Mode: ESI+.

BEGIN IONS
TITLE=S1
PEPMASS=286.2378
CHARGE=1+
254.2117 999 C15H28NO2+ loss of CH4O
208.2063 165 C14H26N+ loss of C2H6O3
95.0845 122
191.1796 121 C14H23+ loss of C2H9NO3
135.1169 99 C10H15+
109.1014 99 C8H13+
121.1014 86 C9H13+
236.2011 81 C15H26NO+ loss of CH6O2
209.1902 80 C14H25O+ loss of C2H7NO2
81.0690 68 C6H9+
152.1436 52 C10H18N+
195.1383 47
107.0857 47 C8H11+
97.1001 46
83.0846 43
93.0688 42
269.1753 42
149.1327 41 C11H17+
END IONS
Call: C16H32NO3+; most likely C16H31NO3 as [M+H]+. No structure assigned. Estimated probability 0.99. Retention 603 s.

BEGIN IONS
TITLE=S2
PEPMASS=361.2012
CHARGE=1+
227.1069 999 C15H15O2+
171.1170 637 C13H15+
117.0911 571 C6H13O2+
143.0857 311 C11H11+
209.0963 276
199.1119 247 C14H15O+
271.1331 240 C17H19O3+ loss of C4H10O2
181.1013 202 C14H13+
89.0598 93
361.2006 43 precursor
END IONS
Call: Ion formula C21H29O5+; adduct and structure open. Estimated probability 1.00. Retention 571 s.

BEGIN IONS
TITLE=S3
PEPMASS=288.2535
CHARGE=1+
106.0864 999 C4H12NO2+
88.0758 504 C4H10NO+
227.2008 243 C14H27O2+ loss of C2H7NO
243.1780 44
END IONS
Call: [M+H]+ of C16H33NO3: Lauryl diethanolamide, CCCCCCCCCCCC(=O)N(CCO)CCO, or an isomer much like it. Likely class: Fatty Acyls. Estimated probability 0.99. Retention 589 s.
Structure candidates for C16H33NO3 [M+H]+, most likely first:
  Lauryl diethanolamide, CCCCCCCCCCCC(=O)N(CCO)CCO, p=10%
  something else, p=90%

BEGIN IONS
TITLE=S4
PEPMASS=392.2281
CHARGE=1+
215.1281 999 C11H19O4+
111.0442 494 C6H7O2+
143.0704 483 C7H11O3+
161.0810 399 C7H13O4+
115.0755 280 C6H11O2+
129.0547 192 C6H9O3+
183.1018 109 C10H15O3+
83.0493 76 C5H7O+
97.0649 50 C6H9O+
361.1863 48 C17H29O8+ loss of CH5N
END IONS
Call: C18H34NO8+; most likely C18H30O8 as [M+NH4]+. No structure assigned. Estimated probability 1.00. Retention 579 s.
Structure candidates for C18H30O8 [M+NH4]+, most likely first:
  COC(=O)CCCCC(=O)OCCCCOC(=O)CCCCC(=O)OC, p=27%
  something else, p=73%

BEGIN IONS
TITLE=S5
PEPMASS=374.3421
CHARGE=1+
374.3419 999 precursor
114.1278 105 C7H16N+
85.1013 102 C6H13+
135.0805 28 C9H11O+
261.2215 21 C18H29O+
166.1228 20 C10H16NO+
126.1278 19 C8H16N+
248.2012 19 C16H26NO+
292.2638 16 C19H34NO+ loss of C6H10
156.0654 7
83.0857 7 C6H11+
191.1433 6 C13H19O+
127.1482 6 C9H19+
END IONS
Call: C25H44NO+; most likely C25H43NO as [M+H]+. No structure assigned. Estimated probability 0.94. Retention 589 s.

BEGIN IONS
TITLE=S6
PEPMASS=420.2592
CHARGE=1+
215.1280 999 C11H19O4+
143.0705 501 C7H11O3+
111.0441 432 C6H7O2+
420.2599 337 precursor
161.0812 306 C7H13O4+
225.0908 224 C15H13O2+
226.0987 187 C15H14O2+•
115.0755 162 C6H11O2+
183.0806 151 C13H11O+
361.1859 134 C17H29O8+ loss of C3H9N
183.1018 122 C10H15O3+
385.2001 117
181.1011 116 C14H13+
129.0545 115 C6H9O3+
197.0959 107 C14H13O+
107.0855 101 C8H11+
215.1076 96 C14H15O2+
403.2128 83
END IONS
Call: C20H38NO8+; most likely C20H34O8 as [M+NH4]+. No structure assigned. Estimated probability 0.90. Retention 573 s.

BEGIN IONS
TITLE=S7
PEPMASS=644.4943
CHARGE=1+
89.0598 999 C4H9O2+
133.0860 521 C6H13O3+
117.0911 161 C6H13O2+
85.1014 152 C6H13+
177.1124 146 C8H17O4+
87.0442 97 C4H7O2+
425.1748 82
257.2477 55 C16H33O2+
145.0860 50 C7H13O3+
443.1858 47
END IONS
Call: Ion formula C32H70NO11+; adduct and structure open. Likely class: Organooxygen compounds. Estimated probability 0.99. Retention 605 s.

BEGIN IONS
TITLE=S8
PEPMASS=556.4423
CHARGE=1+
89.0598 999 C4H9O2+
133.0860 547 C6H13O3+
85.1013 172 C6H13+
177.1123 158 C8H17O4+
257.2477 73 C16H33O2+
539.4160 71 C28H59O9+ loss of NH3
201.1122 67 C10H17O4+
117.0911 66 C6H13O2+
111.0442 62 C6H7O2+
129.0547 51 C6H9O3+
87.0442 49 C4H7O2+
97.1013 44 C7H13+
371.2282 41 C16H35O9+
301.2739 40 C18H37O3+
END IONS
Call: Ion formula C28H62NO9+; adduct and structure open. Likely class: Organooxygen compounds. Estimated probability 1.00. Retention 600 s.

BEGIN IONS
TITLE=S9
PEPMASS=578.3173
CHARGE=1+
215.1281 999 C11H19O4+
111.0442 938 C6H7O2+
201.1123 738 C10H17O4+
161.0811 674 C7H13O4+
129.0547 652 C6H9O3+
143.0705 642 C7H11O3+
183.1018 393 C10H15O3+
115.0755 251 C6H11O2+
147.0653 234 C6H11O4+
101.0598 193 C5H9O2+
361.1862 189 C17H29O8+
401.2177 155 C20H33O8+
83.0493 122 C5H7O+
329.1603 92 C16H25O7+
415.2325 82 C21H35O8+
97.0648 63 C6H9O+
99.0441 50 C5H7O2+
258.2801 44 C16H36NO+
END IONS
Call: C27H48NO12+; most likely C27H44O12 as [M+NH4]+. No structure assigned. Likely class: Carboxylic acids and derivatives. Estimated probability 0.97. Retention 585 s.
Structure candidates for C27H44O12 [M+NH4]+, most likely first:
  COC(=O)CCCCC(=O)OCCCCOC(=O)CCCCC(=O)OCCCCOC(=O)CCCCC(=O)O (in silico), p=15%
  something else, p=85%

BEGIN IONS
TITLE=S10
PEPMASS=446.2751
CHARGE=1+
201.1120 999 C10H17O4+
446.2761 942 precursor
401.2178 500 C20H33O8+ loss of C2H7N
129.0548 481 C6H9O3+
111.0443 417 C6H7O2+
93.0700 392 C7H9+
95.0857 389 C7H11+
107.0857 363 C8H11+
133.1013 352 C10H13+
119.0858 339 C9H11+
105.0700 303 C8H9+
183.1020 300 C10H15O3+
109.0651 288 C7H9O+
81.0701 273 C6H9+
109.1015 269 C8H13+
131.0858 263 C10H11+
236.1500 259 C10H22NO5+
121.1012 239 C9H13+
END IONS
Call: Ion formula C22H40NO8+; adduct and structure open. Estimated probability 0.91. Retention 588 s.

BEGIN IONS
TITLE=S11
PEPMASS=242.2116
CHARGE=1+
242.2116 999 precursor
210.1854 287 C13H24NO+ loss of CH4O
95.0856 270 C7H11+
109.1013 164 C8H13+
81.0701 152 C6H9+
175.1483 121 C13H19+ loss of CH9NO2
225.1852 103 C14H25O2+ loss of NH3
83.0857 93 C6H11+
93.0700 89 C7H9+
133.1013 87 C10H13+
119.0857 70 C9H11+
147.1170 51 C11H15+ loss of C3H13NO2
107.0856 50 C8H11+
97.1012 48 C7H13+
193.1589 43 C13H21O+ loss of CH7NO
79.0545 37 C6H7+
91.0543 36 C7H7+
105.0700 36 C8H9+
END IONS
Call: Ion formula C14H28NO2+; adduct and structure open. Estimated probability 1.00. Retention 566 s.

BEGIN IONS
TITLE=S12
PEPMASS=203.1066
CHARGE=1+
203.1068 999 precursor
131.0856 711 C10H11+ loss of C3H4O2
141.0700 287 C11H9+ loss of C2H6O2
129.0699 71 C10H9+ loss of C3H6O2
81.0701 42 C6H9+
161.0962 42 C11H13O+ loss of C2H2O
83.0493 33 C5H7O+
END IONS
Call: Ion formula C13H15O2+; adduct and structure open. Estimated probability 0.99. Retention 597 s.

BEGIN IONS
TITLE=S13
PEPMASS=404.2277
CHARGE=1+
187.0967 999 C9H15O4+
387.2019 693 C19H31O8+ loss of NH3
111.0442 486 C6H7O2+
241.1437 339 C13H21O4+
129.0547 318 C6H9O3+
101.0598 181 C5H9O2+
201.1123 175 C10H17O4+
183.1018 150 C10H15O3+
147.0654 107 C6H11O4+
169.0862 76 C9H13O3+
83.0494 76 C5H7O+
END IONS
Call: C19H34NO8+; most likely C19H30O8 as [M+NH4]+. No structure assigned. Estimated probability 1.00. Retention 574 s.

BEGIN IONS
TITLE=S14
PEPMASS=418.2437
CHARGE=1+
201.1121 999 C10H17O4+
129.0546 538 C6H9O3+
111.0440 495 C6H7O2+
401.2171 267 C20H33O8+ loss of NH3
183.1016 264 C10H15O3+
147.0652 258 C6H11O4+
101.0597 204 C5H9O2+
329.1595 107
255.1591 55 C14H23O4+
83.0493 48 C5H7O+
END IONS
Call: Formula C20H32O8, ion [M+NH4]+. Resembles (AA-BD)2 cylic (O=C1CCCCC(=O)OCCCCOC(=O)CCCCC(=O)OCCCCO1) but not peak for peak; possibly an isomer. Retention 599 s.

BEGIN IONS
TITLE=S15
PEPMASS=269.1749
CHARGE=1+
195.1381 999 C12H19O2+ loss of C3H6O2
109.1013 283 C8H13+
149.1327 188 C11H17+
139.0754 125 C8H11O2+
151.1483 124 C11H19+
95.0856 123 C7H11+
123.1169 121 C9H15+
135.0805 117 C9H11O+
137.0962 96 C9H13O+
167.1433 92 C11H19O+
193.1588 86 C13H21O+ loss of C2H4O3
219.2112 78
163.1484 77 C12H19+
191.1433 75 C13H19O+ loss of C2H6O3
77.0059 69
107.0856 68 C8H11+
135.1169 60 C10H15+
237.1487 59 C14H21O3+ loss of CH4O
END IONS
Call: C15H25O4+; most likely C15H24O4 as [M+H]+. No structure assigned. Estimated probability 0.91. Retention 595 s.

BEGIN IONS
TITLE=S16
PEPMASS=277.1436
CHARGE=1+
185.0962 999 C13H13O+ loss of C3H8O3
129.0699 257 C10H9+
245.1174 167 C15H17O3+ loss of CH4O
167.0857 166 C13H11+
217.1226 146 C14H17O2+ loss of C2H4O2
157.1014 144 C12H13+
143.0857 87 C11H11+
263.1281 41 C15H19O4+ loss of CH2
END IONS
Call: C16H21O4+; most likely C16H20O4 as [M+H]+. No structure assigned. Estimated probability 0.86. Retention 586 s.

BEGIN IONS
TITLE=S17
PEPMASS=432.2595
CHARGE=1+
201.1123 999 C10H17O4+
129.0547 629 C6H9O3+
147.0653 480 C6H11O4+
111.0441 464 C6H7O2+
101.0598 237 C5H9O2+
415.2334 230 C21H35O8+ loss of NH3
183.1018 169 C10H15O3+
215.1279 157 C11H19O4+
329.1598 154 C16H25O7+
83.0493 46 C5H7O+
197.1170 44 C11H17O3+
END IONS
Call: C21H38NO8+; most likely C21H34O8 as [M+NH4]+. No structure assigned. Estimated probability 0.99. Retention 598 s.

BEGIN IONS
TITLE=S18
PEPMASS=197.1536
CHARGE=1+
197.1537 999 precursor
123.0805 133 C8H11O+ loss of C4H10O
95.0856 125 C7H11+
127.0755 120 C7H11O2+ loss of C5H10
151.1483 63 C11H19+ loss of CH2O2
81.0701 59 C6H9+
109.1013 56 C8H13+ loss of C4H8O2
109.0649 55 C7H9O+ loss of C5H12O
141.0911 53 C8H13O2+ loss of C4H8
97.1013 50 C7H13+
83.0857 50 C6H11+
83.0494 29 C5H7O+
137.0961 14 C9H13O+ loss of C3H8O
99.0442 13 C5H7O2+ loss of C7H14
126.0675 13
179.1062 12
137.1326 12 C10H17+ loss of C2H4O2
119.0858 11 C9H11+ loss of C3H10O2
END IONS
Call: Ion formula C12H21O2+; adduct and structure open. Estimated probability 1.00. Retention 584 s.

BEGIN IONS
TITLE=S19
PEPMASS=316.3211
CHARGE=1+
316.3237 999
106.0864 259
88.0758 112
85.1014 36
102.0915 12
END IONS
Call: No annotation. Retention 573 s.

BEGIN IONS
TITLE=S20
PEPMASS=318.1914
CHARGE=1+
209.1175 999 C12H17O3+
269.1388 937 C14H21O5+ loss of CH7NO
177.0912 935
149.0964 809 C10H13O+
237.1125 770 C13H17O4+ loss of C2H11NO2
241.1435 565 C13H21O4+ loss of C2H7NO2
113.0598 558 C6H9O2+
181.1225 401 C11H17O2+
163.0755 342 C10H11O2+
121.1013 328 C9H13+
107.0852 299 C8H11+
191.1068 200 C12H15O2+
135.0806 197 C9H11O+
95.0856 133 C7H11+
81.0702 127 C6H9+
106.0863 98
109.1014 96 C8H13+
195.1020 79
END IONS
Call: C15H28NO6+; most likely C15H24O6 as [M+NH4]+. No structure assigned. Estimated probability 0.99. Retention 575 s.

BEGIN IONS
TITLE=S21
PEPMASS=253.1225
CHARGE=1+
235.1121 999 C17H15O+ loss of H2O
175.0755 813 C11H11O2+ loss of C6H6
253.1225 718 precursor
207.0809 93 C15H11O+ loss of C2H6O
105.0336 58 C7H5O+
137.0962 56 C9H13O+
109.1013 51
203.1798 51
95.0856 51 C7H11+
107.0857 49 C8H11+
119.0856 48 C9H11+
197.1173 45
193.1013 45 C15H13+ loss of C2H4O2
135.1169 42
220.0885 42
121.1013 41 C9H13+
END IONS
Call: C17H17O2+; most likely C17H16O2 as [M+H]+. No structure assigned. Estimated probability 0.95. Retention 594 s.

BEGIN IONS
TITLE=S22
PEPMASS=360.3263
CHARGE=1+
360.3275 999 precursor
114.1278 566 C7H16N+
247.2059 335 C17H27O+
163.1119 179 C11H15O+
298.3109 141
85.1014 102 C6H13+
177.1276 63 C12H17O+
135.0806 56 C9H11O+
191.1432 52 C13H19O+
234.1855 45 C15H24NO+
100.1121 32 C6H14N+
149.0963 29 C10H13O+
261.2215 28 C18H29O+ loss of C6H13N
88.0758 27 C4H10NO+
83.0857 26 C6H11+
END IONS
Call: C24H42NO+; most likely C24H41NO as [M+H]+. No structure assigned. Estimated probability 0.73. Retention 586 s.

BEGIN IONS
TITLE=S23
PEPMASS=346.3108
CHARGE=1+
346.3108 999 precursor
233.1902 415 C16H25O+
114.1278 331 C7H16N+
135.0805 50 C9H11O+
234.1854 40 C15H24NO+
247.2059 28 C17H27O+ loss of C6H13N
100.1121 27 C6H14N+
END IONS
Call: C23H40NO+; most likely C23H39NO as [M+H]+. No structure assigned. Estimated probability 0.74. Retention 570 s.

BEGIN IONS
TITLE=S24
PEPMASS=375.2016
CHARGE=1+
215.1281 999 C11H19O4+
111.0441 985 C6H7O2+
143.0704 750 C7H11O3+
115.0755 565 C6H11O2+
161.0810 558 C7H13O4+
129.0547 392 C6H9O3+
83.0494 192 C5H7O+
183.1018 170 C10H15O3+
97.0649 107 C6H9O+
END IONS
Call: Ion formula C18H31O8+; adduct and structure open. Estimated probability 1.00. Retention 574 s.

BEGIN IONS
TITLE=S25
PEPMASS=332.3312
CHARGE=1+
332.3312 999 precursor
91.0543 454 C7H7+
240.2686 270 C16H34N+ loss of C7H8
END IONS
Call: Ion formula C23H42N+; adduct and structure open. Likely class: Benzene and substituted derivatives. Estimated probability 1.00. Retention 609 s.

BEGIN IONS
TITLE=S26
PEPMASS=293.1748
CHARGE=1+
131.0856 999 C10H11+
203.1067 640 C13H15O2+ loss of C4H10O2
117.0911 135 C6H13O2+
141.0699 73 C11H9+
END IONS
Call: C17H25O4+; most likely C17H24O4 as [M+H]+. No structure assigned. Estimated probability 0.95. Retention 597 s.

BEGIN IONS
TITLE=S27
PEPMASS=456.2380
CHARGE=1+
171.0806 999 C12H11O+
173.0963 576 C12H13O+
403.1909 500 C26H27O4+ loss of 2 H2O + NH3
357.1853 468 C25H25O2+ loss of CH9NO4
225.0913 462 C15H13O2+
243.1018 412 C15H15O3+
197.0964 408 C14H13O+
143.0857 357 C11H11+
385.1803 311 C26H25O3+ loss of H9NO3
213.0912 304 C14H13O2+
325.1589 219 C24H21O+
129.0700 203 C10H9+
245.1174 190 C15H17O3+
185.0963 164 C13H13O+
195.0807 160 C14H11O+
353.1540 153 C25H21O2+
371.1644 125 C25H23O3+ loss of CH11NO3
231.1017 125 C14H15O3+
END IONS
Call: C26H34NO6+; most likely C26H30O6 as [M+NH4]+. No structure assigned. Estimated probability 0.94. Retention 581 s.

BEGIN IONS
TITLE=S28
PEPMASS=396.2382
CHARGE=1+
213.0910 999 C14H13O2+
185.0960 814 C13H13O+
117.0910 577 C6H13O2+
157.1012 348 C12H13+
171.0804 286 C12H11O+
217.1223 169 C14H17O2+
143.0855 155 C11H11+
129.0698 138 C10H9+
289.1433 83
89.0597 73
167.0855 51 C13H11+
END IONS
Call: Ion formula C21H34NO6+; adduct and structure open. Estimated probability 0.98. Retention 605 s.

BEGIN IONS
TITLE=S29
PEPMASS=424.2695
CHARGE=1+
217.1226 999 C14H17O2+
185.0964 902 C13H13O+
167.0856 702 C13H11+
89.0598 659
117.0911 656 C6H13O2+
195.1229 597 C8H19O5+
319.1903 478 C19H27O4+
406.3499 467
95.0857 459 C7H11+
109.1013 439 C8H13+
107.0855 409 C8H11+
81.0701 408 C6H9+
424.2643 408
143.0857 402 C11H11+
133.1014 389 C10H13+
229.1223 385 C15H17O2+
93.0700 353 C7H9+
119.0856 346 C9H11+
END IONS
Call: Ion formula C23H38NO6+; adduct and structure open. Estimated probability 0.98. Retention 598 s.

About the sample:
Source given for the study: environmental samples
Acquired on: Q Exactive
Study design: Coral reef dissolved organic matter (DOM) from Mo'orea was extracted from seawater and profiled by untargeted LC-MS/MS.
Setting: coral reef, Mo'orea
Material: seawater DOM (PPL extract)
Method: Q Exactive LC-MS/MS, PPL extract
Study: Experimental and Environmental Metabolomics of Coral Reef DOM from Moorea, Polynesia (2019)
